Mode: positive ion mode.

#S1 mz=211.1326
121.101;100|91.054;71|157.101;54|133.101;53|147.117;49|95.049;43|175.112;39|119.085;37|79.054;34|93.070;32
Likely formula C12H18O3 ([M+H]+, ion C12H19O3+). (p = 0.72). RT 214 s.
Assigned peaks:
79.054 C6H7+
91.054 C7H7+
93.070 C7H9+
95.049 C6H7O+
119.085 C9H11+
133.101 C10H13+
147.117 C11H15+
157.101 C12H13+
175.112 C12H15O+

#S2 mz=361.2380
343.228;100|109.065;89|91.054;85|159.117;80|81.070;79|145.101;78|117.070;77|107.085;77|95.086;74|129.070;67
Not annotated. RT 209 s.

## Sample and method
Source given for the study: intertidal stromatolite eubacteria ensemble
Mass spectrometer: Q Exactive
Preparation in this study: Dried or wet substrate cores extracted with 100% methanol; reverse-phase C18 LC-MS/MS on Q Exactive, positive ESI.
Setting: Lower of pool
Core depth: bottom
Method: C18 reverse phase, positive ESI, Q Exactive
Extract: methanol (100%)
Time: day 2
Material: stromatolite substrate core
Data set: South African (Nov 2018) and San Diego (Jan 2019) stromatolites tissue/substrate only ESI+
